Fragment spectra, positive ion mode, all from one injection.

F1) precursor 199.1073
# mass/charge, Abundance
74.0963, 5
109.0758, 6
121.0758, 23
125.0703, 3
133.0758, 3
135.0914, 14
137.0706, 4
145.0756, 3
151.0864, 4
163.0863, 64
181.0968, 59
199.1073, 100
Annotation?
Likely formula C9H14N2O3 ([M+H]+, ion C9H15N2O3+). Estimated probability 0.99. Observed at 7.3 min.
Peaks: 199.1073 C9H15N2O3+ precursor; 181.0968 C9H13N2O2+; 163.0863 C9H11N2O+; 151.0864 C8H11N2O+; 145.0756 C9H9N2+; 137.0706 C7H9N2O+; 135.0914 C8H11N2+; 133.0758 C8H9N2+; 125.0703 C6H9N2O+; 121.0758 C7H9N2+; 109.0758 C6H9N2+; 74.0963 C4H12N+
Chance of each structure for C9H14N2O3 [M+H]+: 2-Methyl-3-(2',3',4'-trihydroxybutyl)pyrazine, Cc1nccnc1CC(O)C(O)CO 26%; 4-(6-methylpyrazin-2-yl)butane-1,2,3-triol, Cc1cncc(CC(O)C(O)CO)n1 22%; not listed 52%

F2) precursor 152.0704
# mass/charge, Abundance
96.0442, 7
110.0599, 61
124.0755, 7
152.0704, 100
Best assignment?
Ion formula C8H10NO2+; adduct and structure open. Estimated probability 1.00. Observed at 7.3 min.
Peaks: 152.0704 C8H10NO2+ precursor; 124.0755 C7H10NO+; 110.0599 C6H8NO+; 96.0442 C5H6NO+

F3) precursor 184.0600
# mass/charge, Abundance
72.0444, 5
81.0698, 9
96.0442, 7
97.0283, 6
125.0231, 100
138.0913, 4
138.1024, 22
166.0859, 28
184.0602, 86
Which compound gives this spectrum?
Ion formula C8H10NO4+; adduct and structure open. Class: Furans. Estimated probability 1.00. Observed at 7.4 min.
Peaks: 184.0602 C8H10NO4+ precursor; 125.0231 C6H5O3+; 97.0283 C5H5O2+; 96.0442 C5H6NO+; 81.0698 C6H9+; 72.0444 C3H6NO+

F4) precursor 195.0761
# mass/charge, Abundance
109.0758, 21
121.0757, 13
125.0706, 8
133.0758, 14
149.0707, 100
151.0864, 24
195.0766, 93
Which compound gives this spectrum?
Ion formula C9H11N2O3+; adduct and structure open. Estimated probability 1.00. Observed at 7.4 min.
Peaks: 195.0766 C9H11N2O3+ precursor; 151.0864 C8H11N2O+; 149.0707 C8H9N2O+; 133.0758 C8H9N2+; 125.0706 C6H9N2O+; 121.0757 C7H9N2+; 109.0758 C6H9N2+

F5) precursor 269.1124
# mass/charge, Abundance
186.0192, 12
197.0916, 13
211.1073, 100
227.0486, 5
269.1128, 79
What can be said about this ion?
Likely formula C12H16N2O5 ([M+H]+, ion C12H17N2O5+). Estimated probability 0.88. Observed at 7.4 min.
Peaks: 269.1128 C12H17N2O5+ precursor; 211.1073 C10H15N2O3+; 197.0916 C9H13N2O3+

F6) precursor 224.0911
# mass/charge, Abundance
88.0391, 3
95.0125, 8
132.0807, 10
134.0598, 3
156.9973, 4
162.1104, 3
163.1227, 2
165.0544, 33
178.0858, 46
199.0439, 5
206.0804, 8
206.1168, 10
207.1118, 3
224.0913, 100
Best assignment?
Likely formula C11H13NO4 ([M+H]+, ion C11H14NO4+). Estimated probability 0.93. Observed at 7.4 min.
Peaks: 224.0913 C11H14NO4+ precursor; 206.0804 C11H12NO3+; 178.0858 C10H12NO2+; 165.0544 C9H9O3+; 134.0598 C8H8NO+; 132.0807 C9H10N+; 95.0125 C5H3O2+; 88.0391 C3H6NO2+

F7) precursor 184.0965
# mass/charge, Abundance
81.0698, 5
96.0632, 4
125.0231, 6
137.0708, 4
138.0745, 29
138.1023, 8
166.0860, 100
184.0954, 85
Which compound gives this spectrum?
Likely formula C9H13NO3 ([M+H]+, ion C9H14NO3+). Estimated probability 0.93. Observed at 7.4 min.
Peaks: 184.0954 C9H14NO3+ precursor; 166.0860 C9H12NO2+; 125.0231 C6H5O3+; 81.0698 C6H9+
Chance of each structure for C9H13NO3 [M+H]+: Epinephrine, CNCC(O)c1ccc(O)c(O)c1 19%; 3-hydroxy-2-(1-hydroxypropyl)-1-methylpyridin-4-one, CCC(O)c1c(O)c(=O)ccn1C 3%; not listed 78%

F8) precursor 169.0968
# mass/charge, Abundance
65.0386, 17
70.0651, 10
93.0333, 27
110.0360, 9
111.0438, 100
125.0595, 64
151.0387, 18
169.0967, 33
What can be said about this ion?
Likely formula C8H12N2O2 ([M+H]+, ion C8H13N2O2+). Estimated probability 0.81. Observed at 7.4 min.
Peaks: 169.0967 C8H13N2O2+ precursor; 125.0595 C7H9O2+; 111.0438 C6H7O2+; 93.0333 C6H5O+; 70.0651 C4H8N+; 65.0386 C5H5+

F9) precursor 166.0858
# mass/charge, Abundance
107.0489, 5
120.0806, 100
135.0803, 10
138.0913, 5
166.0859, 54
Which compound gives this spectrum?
[M+H]+, C9H11NO2, NC(Cc1ccccc1)C(=O)O, Phenylalanine [level 2]. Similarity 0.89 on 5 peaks. Possibly an in-source product of F7. Observed at 7.5 min.
Peaks: 166.0859 C9H12NO2+ precursor; 120.0806 C8H10N+; 107.0489 C7H7O+

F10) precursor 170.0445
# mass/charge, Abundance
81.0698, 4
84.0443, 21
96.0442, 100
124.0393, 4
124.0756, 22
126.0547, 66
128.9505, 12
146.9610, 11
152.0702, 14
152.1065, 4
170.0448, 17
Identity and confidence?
Ion formula C7H8NO4+; adduct and structure open. Estimated probability 1.00. Observed at 7.5 min.
Peaks: 170.0448 C7H8NO4+ precursor; 126.0547 C6H8NO2+; 124.0393 C6H6NO2+; 96.0442 C5H6NO+; 84.0443 C4H6NO+

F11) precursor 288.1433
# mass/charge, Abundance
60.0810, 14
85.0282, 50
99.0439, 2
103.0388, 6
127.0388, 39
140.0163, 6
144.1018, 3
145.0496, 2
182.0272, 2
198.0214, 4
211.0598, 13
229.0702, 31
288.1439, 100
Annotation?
Ion formula C13H22NO6+; adduct and structure open. Class: Fatty Acyls. Estimated probability 1.00. Observed at 7.5 min.
Peaks: 288.1439 C13H22NO6+ precursor; 229.0702 C10H13O6+; 211.0598 C10H11O5+; 145.0496 C6H9O4+; 144.1018 C7H14NO2+; 127.0388 C6H7O3+; 103.0388 C4H7O3+; 99.0439 C5H7O2+; 85.0282 C4H5O2+; 60.0810 C3H10N+

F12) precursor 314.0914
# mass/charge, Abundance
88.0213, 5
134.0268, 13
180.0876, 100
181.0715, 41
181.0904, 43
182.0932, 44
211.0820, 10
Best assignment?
Not annotated. Observed at 7.5 min.

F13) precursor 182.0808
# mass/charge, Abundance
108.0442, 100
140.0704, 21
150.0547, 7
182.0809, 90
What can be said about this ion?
Ion formula C9H12NO3+; adduct and structure open. Estimated probability 1.00. Observed at 7.5 min.
Peaks: 182.0809 C9H12NO3+ precursor; 150.0547 C8H8NO2+; 140.0704 C7H10NO2+; 108.0442 C6H6NO+

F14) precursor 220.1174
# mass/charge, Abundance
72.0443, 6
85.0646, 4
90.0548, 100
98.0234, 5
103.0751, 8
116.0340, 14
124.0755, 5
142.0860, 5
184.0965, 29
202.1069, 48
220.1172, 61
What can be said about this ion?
[M+H]+ of pantothenic acid (C9H17NO5); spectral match. CC(C)(CO)C(O)C(=O)NCCC(=O)O. Class: Organic oxygen compounds / Organooxygen compounds. Observed at 7.5 min.
Peaks: 220.1172 C9H18NO5+ precursor; 202.1069 C9H16NO4+; 184.0965 C9H14NO3+; 142.0860 C7H12NO2+; 124.0755 C7H10NO+; 116.0340 C4H6NO3+; 103.0751 C5H11O2+; 98.0234 C4H4NO2+; 90.0548 C3H8NO2+; 85.0646 C5H9O+; 72.0443 C3H6NO+

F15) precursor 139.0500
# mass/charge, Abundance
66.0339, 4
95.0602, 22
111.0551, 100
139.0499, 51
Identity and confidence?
Likely formula C6H6N2O2 ([M+H]+, ion C6H7N2O2+). Class: Diazines. Estimated probability 0.99. Observed at 7.6 min.
Peaks: 139.0499 C6H7N2O2+ precursor; 111.0551 C5H7N2O+; 95.0602 C5H7N2+; 66.0339 C4H4N+
Chance of each structure for C6H6N2O2 [M+H]+: 5-methylpyrazine-2-carboxylic acid, Cc1cnc(C(=O)O)cn1 13%; not listed 87%

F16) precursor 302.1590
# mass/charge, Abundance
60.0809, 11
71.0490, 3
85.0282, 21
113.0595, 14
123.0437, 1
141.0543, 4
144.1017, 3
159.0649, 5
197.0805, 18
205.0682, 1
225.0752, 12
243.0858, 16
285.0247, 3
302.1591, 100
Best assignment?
acylcarnitine; CAR 7:2;O2; C14H23NO6; [M+H]+. Observed at 7.6 min.
Peaks: 302.1591 C14H24NO6+ precursor; 243.0858 C11H15O6+; 225.0752 C11H13O5+; 197.0805 C10H13O4+; 159.0649 C7H11O4+; 144.1017 C7H14NO2+; 141.0543 C7H9O3+; 123.0437 C7H7O2+; 113.0595 C6H9O2+; 85.0282 C4H5O2+; 71.0490 C4H7O+; 60.0809 C3H10N+

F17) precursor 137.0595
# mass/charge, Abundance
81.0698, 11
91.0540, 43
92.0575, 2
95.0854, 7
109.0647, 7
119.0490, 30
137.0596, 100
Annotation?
Ion formula C8H9O2+; adduct and structure open. May be an in-source fragment. Estimated probability 1.00. Observed at 7.6 min.
Peaks: 137.0596 C8H9O2+ precursor; 119.0490 C8H7O+; 109.0647 C7H9O+; 91.0540 C7H7+; 81.0698 C6H9+

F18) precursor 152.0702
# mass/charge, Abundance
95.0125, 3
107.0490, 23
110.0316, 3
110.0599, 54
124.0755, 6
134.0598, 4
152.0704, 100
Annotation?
Ion formula C8H10NO2+; adduct and structure open. Estimated probability 1.00. Observed at 7.6 min.
Peaks: 152.0704 C8H10NO2+ precursor; 134.0598 C8H8NO+; 124.0755 C7H10NO+; 110.0599 C6H8NO+; 107.0490 C7H7O+; 95.0125 C5H3O2+

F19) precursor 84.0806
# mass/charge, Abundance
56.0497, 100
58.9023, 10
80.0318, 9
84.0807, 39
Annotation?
Ion formula C5H10N+; adduct and structure open. May be an in-source fragment. Estimated probability 1.00. Observed at 7.6 min.
Peaks: 84.0807 C5H10N+ precursor; 56.0497 C3H6N+

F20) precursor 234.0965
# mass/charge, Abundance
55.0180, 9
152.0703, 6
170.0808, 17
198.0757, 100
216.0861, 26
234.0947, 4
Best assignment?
Likely formula C9H15NO6 ([M+H]+, ion C9H16NO6+). Class: Carboxylic acids and derivatives. Estimated probability 0.99. Observed at 7.6 min.
Peaks: 234.0947 C9H16NO6+ precursor; 216.0861 C9H14NO5+; 198.0757 C9H12NO4+; 170.0808 C8H12NO3+; 152.0703 C8H10NO2+; 55.0180 C3H3O+
Chance of each structure for C9H15NO6 [M+H]+: CC(C)(C(=O)O)C(O)C(=O)NCCC(=O)O 50%; not listed 50%

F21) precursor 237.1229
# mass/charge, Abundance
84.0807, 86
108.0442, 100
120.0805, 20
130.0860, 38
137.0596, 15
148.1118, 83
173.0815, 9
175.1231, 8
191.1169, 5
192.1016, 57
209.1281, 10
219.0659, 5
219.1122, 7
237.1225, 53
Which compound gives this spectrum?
Ion formula C12H17N2O3+; adduct and structure open. Estimated probability 0.97. Observed at 7.6 min.
Peaks: 237.1225 C12H17N2O3+ precursor; 219.1122 C12H15N2O2+; 209.1281 C11H17N2O2+; 192.1016 C11H14NO2+; 191.1169 C11H15N2O+; 175.1231 C11H15N2+; 148.1118 C10H14N+; 137.0596 C8H9O2+; 130.0860 C6H12NO2+; 120.0805 C8H10N+; 108.0442 C6H6NO+; 84.0807 C5H10N+

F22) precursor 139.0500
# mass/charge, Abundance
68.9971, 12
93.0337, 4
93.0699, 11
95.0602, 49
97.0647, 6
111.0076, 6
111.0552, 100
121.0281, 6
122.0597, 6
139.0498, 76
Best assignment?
Likely formula C6H6N2O2 ([M+H]+, ion C6H7N2O2+). Class: Diazines. Estimated probability 0.98. Observed at 7.7 min.
Peaks: 139.0498 C6H7N2O2+ precursor; 111.0552 C5H7N2O+; 95.0602 C5H7N2+; 68.9971 C3HO2+
Chance of each structure for C6H6N2O2 [M+H]+: 5-methylpyrazine-2-carboxylic acid, Cc1cnc(C(=O)O)cn1 13%; not listed 87%

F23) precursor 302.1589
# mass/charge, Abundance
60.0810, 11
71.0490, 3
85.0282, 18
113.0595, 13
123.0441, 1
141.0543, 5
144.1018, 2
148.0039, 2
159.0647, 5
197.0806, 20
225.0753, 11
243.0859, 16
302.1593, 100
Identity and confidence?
Fragments are those of a acylcarnitine. Mass fits CAR 7:2;O2, C14H23NO6, as [M+H]+. Observed at 7.7 min.
Peaks: 302.1593 C14H24NO6+ precursor; 243.0859 C11H15O6+; 225.0753 C11H13O5+; 197.0806 C10H13O4+; 159.0647 C7H11O4+; 144.1018 C7H14NO2+; 141.0543 C7H9O3+; 123.0441 C7H7O2+; 113.0595 C6H9O2+; 85.0282 C4H5O2+; 71.0490 C4H7O+; 60.0810 C3H10N+

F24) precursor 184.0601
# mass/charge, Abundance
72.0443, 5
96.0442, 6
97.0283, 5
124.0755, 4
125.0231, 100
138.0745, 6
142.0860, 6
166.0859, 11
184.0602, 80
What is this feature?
Ion formula C8H10NO4+; adduct and structure open. Class: Furans. Estimated probability 1.00. Observed at 7.7 min.
Peaks: 184.0602 C8H10NO4+ precursor; 125.0231 C6H5O3+; 97.0283 C5H5O2+; 96.0442 C5H6NO+; 72.0443 C3H6NO+

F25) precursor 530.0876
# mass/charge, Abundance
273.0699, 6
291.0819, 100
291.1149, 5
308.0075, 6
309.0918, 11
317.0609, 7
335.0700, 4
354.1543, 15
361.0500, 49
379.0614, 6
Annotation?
Not annotated. Observed at 7.7 min.

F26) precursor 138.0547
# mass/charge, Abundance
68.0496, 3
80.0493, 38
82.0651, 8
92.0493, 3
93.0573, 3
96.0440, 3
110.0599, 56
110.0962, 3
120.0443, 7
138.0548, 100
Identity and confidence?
Ion formula C7H8NO2+; adduct and structure open. Estimated probability 0.94. Observed at 7.7 min.
Peaks: 138.0548 C7H8NO2+ precursor; 120.0443 C7H6NO+; 110.0599 C6H8NO+; 96.0440 C5H6NO+; 92.0493 C6H6N+; 82.0651 C5H8N+; 80.0493 C5H6N+; 68.0496 C4H6N+

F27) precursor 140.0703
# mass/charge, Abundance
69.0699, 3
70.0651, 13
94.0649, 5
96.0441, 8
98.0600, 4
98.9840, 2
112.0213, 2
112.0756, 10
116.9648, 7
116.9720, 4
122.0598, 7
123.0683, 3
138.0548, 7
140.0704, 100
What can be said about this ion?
Ion formula C7H10NO2+; adduct and structure open. Estimated probability 0.99. Observed at 7.7 min.
Peaks: 140.0704 C7H10NO2+ precursor; 123.0683 C7H9NO+•; 122.0598 C7H8NO+; 112.0756 C6H10NO+; 98.0600 C5H8NO+; 96.0441 C5H6NO+; 94.0649 C6H8N+; 70.0651 C4H8N+; 69.0699 C5H9+

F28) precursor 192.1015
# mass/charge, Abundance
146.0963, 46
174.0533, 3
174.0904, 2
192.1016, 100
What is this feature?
Ion formula C11H14NO2+; adduct and structure open. Estimated probability 0.98. Observed at 7.7 min.
Peaks: 192.1016 C11H14NO2+ precursor; 174.0904 C11H12NO+; 146.0963 C10H12N+

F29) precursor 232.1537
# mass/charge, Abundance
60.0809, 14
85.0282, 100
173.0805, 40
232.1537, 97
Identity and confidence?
Ion formula C11H22NO4+; adduct and structure open. Class: Fatty Acyls. Estimated probability 1.00. Observed at 7.7 min.
Peaks: 232.1537 C11H22NO4+ precursor; 173.0805 C8H13O4+; 85.0282 C4H5O2+; 60.0809 C3H10N+

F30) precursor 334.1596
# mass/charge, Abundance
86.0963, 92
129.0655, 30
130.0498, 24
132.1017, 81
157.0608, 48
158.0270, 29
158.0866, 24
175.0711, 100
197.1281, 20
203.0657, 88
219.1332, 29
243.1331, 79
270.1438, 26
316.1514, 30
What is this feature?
Likely formula C13H23N3O7 ([M+H]+, ion C13H24N3O7+). Estimated probability 0.95. Observed at 7.7 min.
Peaks: 270.1438 C12H20N3O4+; 243.1331 C11H19N2O4+; 219.1332 C9H19N2O4+; 203.0657 C7H11N2O5+; 197.1281 C10H17N2O2+; 175.0711 C6H11N2O4+; 157.0608 C6H9N2O3+; 132.1017 C6H14NO2+; 130.0498 C5H8NO3+; 129.0655 C5H9N2O2+; 86.0963 C5H12N+
Chance of each structure for C13H23N3O7 [M+H]+: Ser-Asp-Leu, CC(C)CC(NC(=O)C(CC(=O)O)NC(=O)C(N)CO)C(=O)O 8%; Ser-Asp-Ile, CCC(C)C(NC(=O)C(CC(=O)O)NC(=O)C(N)CO)C(=O)O 5%; not listed 87%

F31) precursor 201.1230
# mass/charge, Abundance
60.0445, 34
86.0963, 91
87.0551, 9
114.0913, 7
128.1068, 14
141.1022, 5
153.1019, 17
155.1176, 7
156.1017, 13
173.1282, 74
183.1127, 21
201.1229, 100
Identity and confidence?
Ion formula C9H17N2O3+; adduct and structure open. Class: Carboxylic acids and derivatives. Estimated probability 1.00. Observed at 7.8 min.
Peaks: 201.1229 C9H17N2O3+ precursor; 183.1127 C9H15N2O2+; 173.1282 C8H17N2O2+; 156.1017 C8H14NO2+; 155.1176 C8H15N2O+; 153.1019 C8H13N2O+; 141.1022 C7H13N2O+; 128.1068 C7H14NO+; 114.0913 C6H12NO+; 87.0551 C3H7N2O+; 86.0963 C5H12N+; 60.0445 C2H6NO+

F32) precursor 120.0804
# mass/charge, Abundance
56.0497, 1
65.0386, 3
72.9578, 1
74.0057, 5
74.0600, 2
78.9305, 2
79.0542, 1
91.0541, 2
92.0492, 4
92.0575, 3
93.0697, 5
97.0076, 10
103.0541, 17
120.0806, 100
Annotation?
Ion formula C8H10N+; adduct and structure open. Estimated probability 1.00. Observed at 7.8 min.
Peaks: 120.0806 C8H10N+ precursor; 103.0541 C8H7+; 93.0697 C7H9+; 92.0492 C6H6N+; 91.0541 C7H7+; 79.0542 C6H7+; 65.0386 C5H5+; 56.0497 C3H6N+

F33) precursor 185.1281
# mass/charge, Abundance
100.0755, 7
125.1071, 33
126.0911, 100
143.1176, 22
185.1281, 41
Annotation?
Ion formula C9H17N2O2+; adduct and structure open. Estimated probability 1.00. Observed at 7.8 min.
Peaks: 185.1281 C9H17N2O2+ precursor; 143.1176 C7H15N2O+; 126.0911 C7H12NO+; 125.1071 C7H13N2+; 100.0755 C5H10NO+

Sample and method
Species: Homo sapiens
Preparation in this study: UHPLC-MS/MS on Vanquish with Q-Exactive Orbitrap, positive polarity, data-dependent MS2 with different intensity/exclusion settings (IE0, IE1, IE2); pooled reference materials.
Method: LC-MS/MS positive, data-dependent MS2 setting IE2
Treatment: smokers
Material: urine
Project: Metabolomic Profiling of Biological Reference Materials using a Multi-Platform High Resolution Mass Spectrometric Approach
Tags: Metabolomics, Biofluid
